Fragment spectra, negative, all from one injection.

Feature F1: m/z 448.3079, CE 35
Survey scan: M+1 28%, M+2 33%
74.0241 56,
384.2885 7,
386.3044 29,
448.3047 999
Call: Ion formula C26H42NO5-; adduct and structure open. Observed at 10.2 min.

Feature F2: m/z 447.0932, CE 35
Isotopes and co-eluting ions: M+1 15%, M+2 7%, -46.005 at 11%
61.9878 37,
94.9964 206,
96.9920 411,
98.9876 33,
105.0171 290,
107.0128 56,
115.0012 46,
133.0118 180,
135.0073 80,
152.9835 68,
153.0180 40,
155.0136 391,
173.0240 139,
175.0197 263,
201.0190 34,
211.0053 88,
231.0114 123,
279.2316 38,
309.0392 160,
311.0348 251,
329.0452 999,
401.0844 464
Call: Unknown. Observed at 10.7 min.

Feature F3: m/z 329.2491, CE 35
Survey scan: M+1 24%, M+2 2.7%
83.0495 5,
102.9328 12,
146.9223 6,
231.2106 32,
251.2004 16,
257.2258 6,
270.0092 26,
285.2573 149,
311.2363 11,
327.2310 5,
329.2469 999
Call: Ion formula C22H33O2-; adduct and structure open. Likely class: Fatty Acyls. Observed at 10.5 min.

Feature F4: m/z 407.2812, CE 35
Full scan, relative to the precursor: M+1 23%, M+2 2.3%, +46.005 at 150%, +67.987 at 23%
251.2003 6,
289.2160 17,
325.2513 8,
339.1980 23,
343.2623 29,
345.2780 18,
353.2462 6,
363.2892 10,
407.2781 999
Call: cholic acid, CC(CCC(=O)O)C1CCC2C3C(O)CC4CC(O)CCC4(C)C3CC(O)C12C or a close isomer (C24H40O5, [M-H]-). Observed at 10.2 min.
Candidates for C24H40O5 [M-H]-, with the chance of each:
cholic acid, CC(CCC(=O)O)C1CCC2C3C(O)CC4CC(O)CCC4(C)C3CC(O)C12C (0.36)
3alpha,11beta,12beta-Trihydroxy-5beta-cholan-24-oic Acid, CC(CCC(=O)O)C1CCC2C3CCC4CC(O)CCC4(C)C3C(O)C(O)C12C (0.14)
1,3,12-Trihydroxycholan-24-oic acid, CC(CCC(=O)O)C1CCC2C3CCC4CC(O)CC(O)C4(C)C3CC(O)C12C (0.06)
avicholic acid, CC(CCC(=O)O)C1C(O)CC2C3C(O)CC4CC(O)CCC4(C)C3CCC21C (0.06)
not listed (0.38)

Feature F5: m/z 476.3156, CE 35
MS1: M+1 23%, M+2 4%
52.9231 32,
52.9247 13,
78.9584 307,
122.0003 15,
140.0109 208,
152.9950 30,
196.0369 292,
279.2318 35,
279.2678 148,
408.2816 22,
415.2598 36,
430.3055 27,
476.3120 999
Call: Ion formula C24H47NO6P-; adduct and structure open. Observed at 10.2 min.

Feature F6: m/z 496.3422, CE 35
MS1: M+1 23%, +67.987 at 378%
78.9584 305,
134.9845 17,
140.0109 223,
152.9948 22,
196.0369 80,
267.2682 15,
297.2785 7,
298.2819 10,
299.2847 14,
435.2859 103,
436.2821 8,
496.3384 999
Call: Formula only (level 4): ion C24H51NO7P-; adduct uncertain. Observed at 10.7 min.

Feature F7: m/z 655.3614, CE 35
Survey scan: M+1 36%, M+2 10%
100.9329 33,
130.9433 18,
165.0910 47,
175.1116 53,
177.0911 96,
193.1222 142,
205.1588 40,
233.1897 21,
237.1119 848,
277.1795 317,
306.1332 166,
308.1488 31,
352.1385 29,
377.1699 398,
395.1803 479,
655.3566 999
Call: Ion C36H51N2O9-, likely [M-H]- of C36H52N2O9; structure open. Likely class: Carboxylic acids and derivatives. Observed at 10.5 min.

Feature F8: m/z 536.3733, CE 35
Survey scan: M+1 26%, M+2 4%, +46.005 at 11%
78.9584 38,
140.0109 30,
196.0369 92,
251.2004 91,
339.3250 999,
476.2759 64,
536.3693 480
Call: [M-H]- of LPE 22:0, C27H56NO7P (rule-based lipid annotation). Observed at 10.4 min.

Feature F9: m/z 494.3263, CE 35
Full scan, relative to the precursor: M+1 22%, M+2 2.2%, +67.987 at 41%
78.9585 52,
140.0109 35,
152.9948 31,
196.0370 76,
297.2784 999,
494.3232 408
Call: Fragments are those of a lysophosphatidylethanolamine. Mass fits LPE 19:0, C24H50NO7P, as [M-H]-. Observed at 10.5 min.

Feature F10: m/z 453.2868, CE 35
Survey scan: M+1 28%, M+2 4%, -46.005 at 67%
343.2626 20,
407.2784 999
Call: Ion formula C25H41O7-; adduct and structure open. Observed at 10.2 min.

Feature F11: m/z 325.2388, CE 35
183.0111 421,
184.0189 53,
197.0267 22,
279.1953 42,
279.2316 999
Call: Ion formula C19H33O4-; adduct and structure open. Observed at 10.1 min.

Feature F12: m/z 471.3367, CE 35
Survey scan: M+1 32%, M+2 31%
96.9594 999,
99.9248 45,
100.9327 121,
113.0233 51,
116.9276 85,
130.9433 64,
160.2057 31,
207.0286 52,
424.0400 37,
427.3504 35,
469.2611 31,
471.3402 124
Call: Unknown. Observed at 10.5 min.

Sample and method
Organism: Homo sapiens
Acquired on: Thermo Fusion Tribrid Orbitrap
Study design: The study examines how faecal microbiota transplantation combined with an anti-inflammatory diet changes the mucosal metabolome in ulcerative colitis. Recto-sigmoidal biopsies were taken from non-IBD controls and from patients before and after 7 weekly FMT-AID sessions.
Material: colon biopsy
Clinical group: non-IBD control
Treatment: none (non-IBD control)
Sample metadata: sample source: Biopsy; factor: Control
Study: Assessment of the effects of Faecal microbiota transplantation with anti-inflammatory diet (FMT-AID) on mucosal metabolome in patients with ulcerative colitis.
